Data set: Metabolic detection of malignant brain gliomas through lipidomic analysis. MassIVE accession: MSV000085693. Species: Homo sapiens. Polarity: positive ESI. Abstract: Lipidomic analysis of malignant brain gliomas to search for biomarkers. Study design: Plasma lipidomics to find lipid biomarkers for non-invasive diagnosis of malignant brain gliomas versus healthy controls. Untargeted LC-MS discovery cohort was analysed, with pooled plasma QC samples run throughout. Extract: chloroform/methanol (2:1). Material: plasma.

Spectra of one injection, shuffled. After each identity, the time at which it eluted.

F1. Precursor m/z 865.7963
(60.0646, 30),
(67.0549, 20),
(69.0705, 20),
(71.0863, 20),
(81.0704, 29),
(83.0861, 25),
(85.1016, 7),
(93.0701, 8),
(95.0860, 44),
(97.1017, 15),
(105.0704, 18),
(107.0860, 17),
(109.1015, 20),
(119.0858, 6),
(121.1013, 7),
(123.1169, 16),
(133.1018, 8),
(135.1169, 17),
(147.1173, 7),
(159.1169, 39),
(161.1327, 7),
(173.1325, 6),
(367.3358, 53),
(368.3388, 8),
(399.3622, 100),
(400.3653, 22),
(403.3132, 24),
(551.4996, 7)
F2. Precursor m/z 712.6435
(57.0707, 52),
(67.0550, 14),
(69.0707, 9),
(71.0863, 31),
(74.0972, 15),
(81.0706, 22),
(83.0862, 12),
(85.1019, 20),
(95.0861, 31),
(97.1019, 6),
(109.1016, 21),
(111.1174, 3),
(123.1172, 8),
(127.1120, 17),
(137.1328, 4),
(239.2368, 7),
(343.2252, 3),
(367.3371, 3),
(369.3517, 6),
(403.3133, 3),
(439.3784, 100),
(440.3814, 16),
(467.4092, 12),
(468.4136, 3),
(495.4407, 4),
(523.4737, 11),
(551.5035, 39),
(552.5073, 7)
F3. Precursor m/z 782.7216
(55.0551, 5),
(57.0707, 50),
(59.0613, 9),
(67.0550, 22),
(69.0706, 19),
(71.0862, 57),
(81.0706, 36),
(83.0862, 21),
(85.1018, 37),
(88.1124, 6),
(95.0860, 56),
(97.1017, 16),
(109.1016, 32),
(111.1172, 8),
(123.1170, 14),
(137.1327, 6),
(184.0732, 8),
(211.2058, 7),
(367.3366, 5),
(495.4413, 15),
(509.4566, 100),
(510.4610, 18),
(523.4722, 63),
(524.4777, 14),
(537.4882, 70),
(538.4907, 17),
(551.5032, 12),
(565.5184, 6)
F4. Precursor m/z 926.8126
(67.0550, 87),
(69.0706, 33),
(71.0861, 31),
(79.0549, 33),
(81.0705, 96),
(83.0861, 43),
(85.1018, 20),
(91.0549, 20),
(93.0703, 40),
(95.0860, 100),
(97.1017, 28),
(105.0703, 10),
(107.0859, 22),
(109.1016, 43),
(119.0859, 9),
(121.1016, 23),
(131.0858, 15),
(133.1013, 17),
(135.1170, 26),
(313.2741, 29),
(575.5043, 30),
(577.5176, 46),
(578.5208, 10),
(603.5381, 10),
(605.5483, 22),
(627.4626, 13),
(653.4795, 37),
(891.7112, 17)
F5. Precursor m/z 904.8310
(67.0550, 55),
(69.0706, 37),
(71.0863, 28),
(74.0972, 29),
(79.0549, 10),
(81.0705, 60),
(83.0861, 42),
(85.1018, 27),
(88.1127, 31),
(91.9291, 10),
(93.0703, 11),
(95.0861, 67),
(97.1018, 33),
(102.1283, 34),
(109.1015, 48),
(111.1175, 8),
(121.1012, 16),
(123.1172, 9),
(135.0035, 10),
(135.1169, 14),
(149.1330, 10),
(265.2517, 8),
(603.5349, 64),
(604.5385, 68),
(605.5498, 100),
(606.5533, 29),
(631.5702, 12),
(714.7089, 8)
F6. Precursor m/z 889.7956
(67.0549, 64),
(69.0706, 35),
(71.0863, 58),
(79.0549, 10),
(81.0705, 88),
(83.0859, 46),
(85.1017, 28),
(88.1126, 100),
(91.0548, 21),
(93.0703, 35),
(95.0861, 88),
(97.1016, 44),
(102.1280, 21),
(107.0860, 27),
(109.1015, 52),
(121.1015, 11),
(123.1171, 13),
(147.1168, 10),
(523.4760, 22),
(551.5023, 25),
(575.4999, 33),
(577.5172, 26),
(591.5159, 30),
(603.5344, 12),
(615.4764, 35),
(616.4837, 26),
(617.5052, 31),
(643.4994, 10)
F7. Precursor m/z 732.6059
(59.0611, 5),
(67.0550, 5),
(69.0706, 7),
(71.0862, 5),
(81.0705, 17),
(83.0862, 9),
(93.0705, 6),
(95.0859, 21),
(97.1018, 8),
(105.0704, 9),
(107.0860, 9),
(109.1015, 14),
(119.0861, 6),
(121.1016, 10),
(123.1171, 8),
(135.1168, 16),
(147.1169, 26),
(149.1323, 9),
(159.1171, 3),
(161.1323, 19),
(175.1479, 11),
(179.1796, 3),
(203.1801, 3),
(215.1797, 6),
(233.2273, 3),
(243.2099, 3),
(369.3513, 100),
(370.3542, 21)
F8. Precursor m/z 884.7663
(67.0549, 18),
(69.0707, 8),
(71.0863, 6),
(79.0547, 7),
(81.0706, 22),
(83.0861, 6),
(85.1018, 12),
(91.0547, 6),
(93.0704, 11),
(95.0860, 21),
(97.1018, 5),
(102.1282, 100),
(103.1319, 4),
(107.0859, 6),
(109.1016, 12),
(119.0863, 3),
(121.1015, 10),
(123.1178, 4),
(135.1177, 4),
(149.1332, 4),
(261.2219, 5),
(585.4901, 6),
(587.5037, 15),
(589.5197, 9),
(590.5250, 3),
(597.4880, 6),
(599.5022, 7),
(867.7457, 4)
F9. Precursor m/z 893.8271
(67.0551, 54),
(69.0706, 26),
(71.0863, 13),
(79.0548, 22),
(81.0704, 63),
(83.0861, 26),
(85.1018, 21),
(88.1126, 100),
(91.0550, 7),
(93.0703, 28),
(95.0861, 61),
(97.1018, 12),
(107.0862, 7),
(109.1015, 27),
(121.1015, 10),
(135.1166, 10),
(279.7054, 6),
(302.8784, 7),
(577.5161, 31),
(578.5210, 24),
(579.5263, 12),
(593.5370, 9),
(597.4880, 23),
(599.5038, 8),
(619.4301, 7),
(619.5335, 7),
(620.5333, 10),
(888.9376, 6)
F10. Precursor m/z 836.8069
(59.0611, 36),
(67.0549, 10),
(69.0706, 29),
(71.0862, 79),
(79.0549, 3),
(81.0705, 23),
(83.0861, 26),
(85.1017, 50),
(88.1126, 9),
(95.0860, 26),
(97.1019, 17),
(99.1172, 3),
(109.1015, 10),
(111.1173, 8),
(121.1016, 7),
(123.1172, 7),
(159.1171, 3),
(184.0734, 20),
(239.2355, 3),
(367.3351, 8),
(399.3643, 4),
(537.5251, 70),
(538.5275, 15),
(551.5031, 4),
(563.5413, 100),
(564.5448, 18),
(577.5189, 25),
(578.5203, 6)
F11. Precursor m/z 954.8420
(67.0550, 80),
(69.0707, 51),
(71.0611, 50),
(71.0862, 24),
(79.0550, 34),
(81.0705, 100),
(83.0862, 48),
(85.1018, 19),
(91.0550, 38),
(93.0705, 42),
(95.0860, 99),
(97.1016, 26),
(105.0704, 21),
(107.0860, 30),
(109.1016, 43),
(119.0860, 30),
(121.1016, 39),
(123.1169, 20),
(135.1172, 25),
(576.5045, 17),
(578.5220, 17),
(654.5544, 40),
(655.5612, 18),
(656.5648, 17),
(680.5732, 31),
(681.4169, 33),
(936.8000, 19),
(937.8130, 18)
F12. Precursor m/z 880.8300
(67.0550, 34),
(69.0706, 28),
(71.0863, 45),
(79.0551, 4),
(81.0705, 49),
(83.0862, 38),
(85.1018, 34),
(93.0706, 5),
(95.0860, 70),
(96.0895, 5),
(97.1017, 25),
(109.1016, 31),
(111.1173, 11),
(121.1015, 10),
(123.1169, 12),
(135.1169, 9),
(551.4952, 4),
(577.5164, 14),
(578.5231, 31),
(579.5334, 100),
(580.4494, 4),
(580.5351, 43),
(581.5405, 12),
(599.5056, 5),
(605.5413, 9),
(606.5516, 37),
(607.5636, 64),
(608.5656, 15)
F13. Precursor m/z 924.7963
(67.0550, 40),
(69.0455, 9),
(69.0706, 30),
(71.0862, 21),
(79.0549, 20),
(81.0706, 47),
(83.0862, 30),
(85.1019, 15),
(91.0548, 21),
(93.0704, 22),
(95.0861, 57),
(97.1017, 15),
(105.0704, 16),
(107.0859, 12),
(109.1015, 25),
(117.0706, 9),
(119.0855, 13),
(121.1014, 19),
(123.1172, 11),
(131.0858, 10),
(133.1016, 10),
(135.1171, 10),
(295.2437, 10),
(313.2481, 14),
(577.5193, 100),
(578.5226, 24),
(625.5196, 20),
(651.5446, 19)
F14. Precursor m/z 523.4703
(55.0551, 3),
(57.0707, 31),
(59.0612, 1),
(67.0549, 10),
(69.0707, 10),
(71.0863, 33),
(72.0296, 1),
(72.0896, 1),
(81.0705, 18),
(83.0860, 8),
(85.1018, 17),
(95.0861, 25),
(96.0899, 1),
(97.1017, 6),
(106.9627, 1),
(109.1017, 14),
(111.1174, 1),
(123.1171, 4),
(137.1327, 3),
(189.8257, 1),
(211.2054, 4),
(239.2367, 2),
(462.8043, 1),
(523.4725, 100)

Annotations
F1 (865.7963): Composition C53H105N2O6+; not identified further. Another ion of the same compound would help confirm this. tR 13.3 min.
Peak assignments: 399.3622 C28H47O+ | 367.3358 C27H43+ | 173.1325 C13H17+ | 161.1327 C12H17+ | 159.1169 C12H15+ | 147.1173 C11H15+ | 135.1169 C10H15+ | 133.1018 C10H13+ | 123.1169 C9H15+ | 121.1013 C9H13+ | 119.0858 C9H11+ | 109.1015 C8H13+ | 107.0860 C8H11+ | 105.0704 C8H9+ | 97.1017 C7H13+ | 95.0860 C7H11+ | 93.0701 C7H9+ | 85.1016 C6H13+ | 83.0861 C6H11+ | 81.0704 C6H9+ | 71.0863 C5H11+ | 69.0705 C5H9+ | 67.0549 C5H7+
F2 (712.6435): Composition C43H86NO6+; not identified further. Class: Glycerolipids. Confidence 1.00. tR 12.1 min.
Peak assignments: 551.5035 C35H67O4+ | 523.4737 C33H63O4+ | 495.4407 C31H59O4+ | 467.4092 C29H55O4+ | 439.3784 C27H51O4+ | 369.3517 C27H45+ | 239.2368 C16H31O+ | 127.1120 C8H15O+ | 123.1172 C9H15+ | 109.1016 C8H13+ | 97.1019 C7H13+ | 95.0861 C7H11+ | 85.1019 C6H13+ | 83.0862 C6H11+ | 81.0706 C6H9+ | 71.0863 C5H11+ | 69.0707 C5H9+ | 67.0550 C5H7+ | 57.0707 C4H9+
F3 (782.7216): triacylglycerol; TG 45:0; C48H92O6; [M+NH4]+. tR 12.8 min.
Peak assignments: 565.5184 C36H69O4+ | 551.5032 C35H67O4+ | 537.4882 C34H65O4+ | 523.4722 C33H63O4+ | 509.4566 C32H61O4+ | 495.4413 C31H59O4+ | 367.3366 C27H43+ | 211.2058 C14H27O+ | 137.1327 C10H17+ | 123.1170 C9H15+ | 111.1172 C8H15+ | 109.1016 C8H13+ | 97.1017 C7H13+ | 95.0860 C7H11+ | 88.1124 C5H14N+ | 85.1018 C6H13+ | 83.0862 C6H11+ | 81.0706 C6H9+ | 71.0862 C5H11+ | 69.0706 C5H9+ | 67.0550 C5H7+ | 57.0707 C4H9+ | 55.0551 C4H7+
F4 (926.8126): Composition C57H109NNaO6+; not identified further. Another ion of the same compound would help confirm this. tR 13.7 min.
Peak assignments: 603.5381 C39H71O4+ | 313.2741 C19H37O3+ | 135.1170 C10H15+ | 133.1013 C10H13+ | 131.0858 C10H11+ | 121.1016 C9H13+ | 119.0859 C9H11+ | 109.1016 C8H13+ | 107.0859 C8H11+ | 105.0703 C8H9+ | 97.1017 C7H13+ | 95.0860 C7H11+ | 93.0703 C7H9+ | 91.0549 C7H7+ | 85.1018 C6H13+ | 83.0861 C6H11+ | 81.0705 C6H9+ | 79.0549 C6H7+ | 71.0861 C5H11+ | 69.0706 C5H9+ | 67.0550 C5H7+
F5 (904.8310): Composition C57H110NO6+; not identified further. tR 15.1 min.
Peak assignments: 631.5702 C41H75O4+ | 605.5498 C39H73O4+ | 603.5349 C39H71O4+ | 265.2517 C18H33O+ | 149.1330 C11H17+ | 135.1169 C10H15+ | 123.1172 C9H15+ | 121.1012 C9H13+ | 111.1175 C8H15+ | 109.1015 C8H13+ | 97.1018 C7H13+ | 95.0861 C7H11+ | 93.0703 C7H9+ | 85.1018 C6H13+ | 83.0861 C6H11+ | 81.0705 C6H9+ | 79.0549 C6H7+ | 71.0863 C5H11+ | 69.0706 C5H9+ | 67.0550 C5H7+
F6 (889.7956): Composition C55H105N2O6+; not identified further. Another ion of the same compound would help confirm this. tR 13.8 min.
Peak assignments: 617.5052 C38H67NO5+• | 575.4999 C32H67N2O6+ | 551.5023 C35H67O4+ | 523.4760 C33H63O4+ | 147.1168 C11H15+ | 123.1171 C9H15+ | 121.1015 C9H13+ | 109.1015 C8H13+ | 107.0860 C8H11+ | 102.1280 C6H16N+ | 97.1016 C7H13+ | 95.0861 C7H11+ | 93.0703 C7H9+ | 91.0548 C7H7+ | 88.1126 C5H14N+ | 85.1017 C6H13+ | 83.0859 C6H11+ | 81.0705 C6H9+ | 79.0549 C6H7+ | 71.0863 C5H11+ | 69.0706 C5H9+ | 67.0549 C5H7+
F7 (732.6059): Composition C47H83KNO2+; not identified further. Another ion of the same compound would help confirm this. Confidence 0.93. tR 13.5 min.
Peak assignments: 369.3513 C27H45+ | 215.1797 C16H23+ | 175.1479 C13H19+ | 161.1323 C12H17+ | 149.1323 C11H17+ | 147.1169 C11H15+ | 135.1168 C10H15+ | 123.1171 C9H15+ | 121.1016 C9H13+ | 119.0861 C9H11+ | 109.1015 C8H13+ | 107.0860 C8H11+ | 105.0704 C8H9+ | 97.1018 C7H13+ | 95.0859 C7H11+ | 93.0705 C7H9+ | 83.0862 C6H11+ | 81.0705 C6H9+ | 71.0862 C5H11+ | 69.0706 C5H9+ | 67.0550 C5H7+
F8 (884.7663): Composition C56H102NO6+; not identified further. Class: Glycerolipids. Confidence 1.00. tR 12.7 min.
Peak assignments: 599.5022 C39H67O4+ | 597.4880 C39H65O4+ | 589.5197 C38H69O4+ | 587.5037 C38H67O4+ | 585.4901 C38H65O4+ | 261.2219 C18H29O+ | 135.1177 C10H15+ | 123.1178 C9H15+ | 121.1015 C9H13+ | 109.1016 C8H13+ | 107.0859 C8H11+ | 97.1018 C7H13+ | 95.0860 C7H11+ | 93.0704 C7H9+ | 91.0547 C7H7+ | 85.1018 C6H13+ | 83.0861 C6H11+ | 81.0706 C6H9+ | 79.0547 C6H7+ | 71.0863 C5H11+ | 69.0707 C5H9+ | 67.0549 C5H7+
F9 (893.8271): Composition C55H109N2O6+; not identified further. Another ion of the same compound would help confirm this. tR 13.5 min.
Peak assignments: 599.5038 C34H67N2O6+ | 597.4880 C34H65N2O6+ | 577.5161 C32H69N2O6+ | 135.1166 C10H15+ | 121.1015 C9H13+ | 109.1015 C8H13+ | 107.0862 C8H11+ | 97.1018 C7H13+ | 95.0861 C7H11+ | 93.0703 C7H9+ | 91.0550 C7H7+ | 88.1126 C5H14N+ | 85.1018 C6H13+ | 83.0861 C6H11+ | 81.0704 C6H9+ | 79.0548 C6H7+ | 71.0863 C5H11+ | 69.0706 C5H9+ | 67.0551 C5H7+
F10 (836.8069): Composition C53H106NO5+; not identified further. Class: Glycerolipids. Confidence 1.00. tR 13.6 min.
Peak assignments: 563.5413 C37H71O3+ | 537.5251 C35H69O3+ | 367.3351 C27H43+ | 123.1172 C9H15+ | 121.1016 C9H13+ | 111.1173 C8H15+ | 109.1015 C8H13+ | 97.1019 C7H13+ | 95.0860 C7H11+ | 85.1017 C6H13+ | 83.0861 C6H11+ | 81.0705 C6H9+ | 71.0862 C5H11+ | 69.0706 C5H9+ | 67.0549 C5H7+
F11 (954.8420): Ion C61H112NO6+, likely [M+NH4]+ of C61H108O6; structure open. Confidence 0.93. tR 13.1 min.
Peak assignments: 680.5732 C45H76O4+• | 656.5648 C42H74NO4+ | 135.1172 C10H15+ | 123.1169 C9H15+ | 121.1016 C9H13+ | 119.0860 C9H11+ | 109.1016 C8H13+ | 107.0860 C8H11+ | 105.0704 C8H9+ | 97.1016 C7H13+ | 95.0860 C7H11+ | 93.0705 C7H9+ | 91.0550 C7H7+ | 85.1018 C6H13+ | 83.0862 C6H11+ | 81.0705 C6H9+ | 79.0550 C6H7+ | 71.0862 C5H11+ | 69.0707 C5H9+ | 67.0550 C5H7+
F12 (880.8300): Composition C55H110NO6+; not identified further. Class: Glycerolipids. Confidence 1.00. tR 13.8 min.
Peak assignments: 579.5334 C37H71O4+ | 135.1169 C10H15+ | 123.1169 C9H15+ | 121.1015 C9H13+ | 111.1173 C8H15+ | 109.1016 C8H13+ | 97.1017 C7H13+ | 95.0860 C7H11+ | 93.0706 C7H9+ | 85.1018 C6H13+ | 83.0862 C6H11+ | 81.0705 C6H9+ | 71.0863 C5H11+ | 69.0706 C5H9+ | 67.0550 C5H7+
F13 (924.7963): Tentative composition C59H106NO6+. tR 13.1 min.
Peak assignments: 651.5446 C39H73NO6+• | 625.5196 C41H69O4+ | 577.5193 C37H69O4+ | 295.2437 C22H31+ | 135.1171 C10H15+ | 133.1016 C10H13+ | 131.0858 C10H11+ | 123.1172 C9H15+ | 121.1014 C9H13+ | 119.0855 C9H11+ | 117.0706 C9H9+ | 109.1015 C8H13+ | 107.0859 C8H11+ | 105.0704 C8H9+ | 97.1017 C7H13+ | 95.0861 C7H11+ | 93.0704 C7H9+ | 91.0548 C7H7+ | 85.1019 C6H13+ | 83.0862 C6H11+ | 81.0706 C6H9+ | 79.0549 C6H7+ | 71.0862 C5H11+ | 69.0706 C5H9+ | 67.0550 C5H7+
F14 (523.4703): Ion C33H63O4+, likely [M+H-H2O]+ of C33H64O5; structure open. Class: Glycerolipids. tR 13.0 min.
Peak assignments: 523.4725 precursor | 239.2367 C16H31O+ | 211.2054 C14H27O+ | 137.1327 C10H17+ | 123.1171 C9H15+ | 109.1017 C8H13+ | 97.1017 C7H13+ | 95.0861 C7H11+ | 85.1018 C6H13+ | 83.0860 C6H11+ | 81.0705 C6H9+ | 71.0863 C5H11+ | 69.0707 C5H9+ | 67.0549 C5H7+ | 57.0707 C4H9+ | 55.0551 C4H7+
